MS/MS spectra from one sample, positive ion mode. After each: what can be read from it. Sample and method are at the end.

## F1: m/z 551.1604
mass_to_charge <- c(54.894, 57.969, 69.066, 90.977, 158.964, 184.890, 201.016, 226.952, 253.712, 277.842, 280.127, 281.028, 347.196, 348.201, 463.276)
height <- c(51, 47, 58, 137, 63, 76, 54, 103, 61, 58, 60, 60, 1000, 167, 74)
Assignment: No confident match or formula. RT 6.3 min.

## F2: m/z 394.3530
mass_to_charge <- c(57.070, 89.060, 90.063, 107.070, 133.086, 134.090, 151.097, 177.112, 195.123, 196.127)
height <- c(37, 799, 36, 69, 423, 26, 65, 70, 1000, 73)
label <- c(NA, NA, NA, "C4H11O3+", NA, NA, "C6H15O4+", NA, "C8H19O5+", NA)
Assignment: Ion C21H48NO5+, likely [M+NH4]+ of C21H44O5; structure open. Class: Organooxygen compounds. Estimated probability 0.98. RT 6.3 min.
Possible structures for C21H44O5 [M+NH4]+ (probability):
- 2-[2-[2-(2-tridecoxyethoxy)ethoxy]ethoxy]ethanol, CCCCCCCCCCCCCOCCOCCOCCOCCO (0.13)
- 2-[2-[2-(2-tridecan-7-yloxyethoxy)ethoxy]ethoxy]ethanol, CCCCCCC(CCCCCC)OCCOCCOCCOCCO (0.06)
- CCCCCCCCCCCC(C)OCCOCCOCCOCCO (in silico) (0.04)
- not listed (0.77)

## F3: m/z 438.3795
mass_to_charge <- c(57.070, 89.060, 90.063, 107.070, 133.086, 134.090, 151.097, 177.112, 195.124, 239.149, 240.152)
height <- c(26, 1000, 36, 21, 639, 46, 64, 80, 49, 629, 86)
label <- c(NA, NA, NA, NA, NA, NA, "C6H15O4+", NA, "C8H19O5+", "C10H23O6+", NA)
Assignment: Ion C23H52NO6+, likely [M+NH4]+ of C23H48O6; structure open. Class: Organooxygen compounds. Estimated probability 0.90. RT 6.3 min.
Possible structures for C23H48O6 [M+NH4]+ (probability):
- 2-[2-[2-[2-(2-tridecoxyethoxy)ethoxy]ethoxy]ethoxy]ethanol, CCCCCCCCCCCCCOCCOCCOCCOCCOCCO (0.13)
- CCCCCCCCCCCC(C)OCCOCCOCCOCCOCCO (in silico) (0.08)
- CCCCCCCC(CCCCC)OCCOCCOCCOCCOCCO (0.03)
- not listed (0.76)

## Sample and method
Organism: Homo sapiens
Instrument: Q Exactive
Preparation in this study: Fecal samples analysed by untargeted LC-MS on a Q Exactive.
Material: feces
Clinical group: inflammatory bowel disease
Dataset: IBD Stool Samples Metabolomics
Tags: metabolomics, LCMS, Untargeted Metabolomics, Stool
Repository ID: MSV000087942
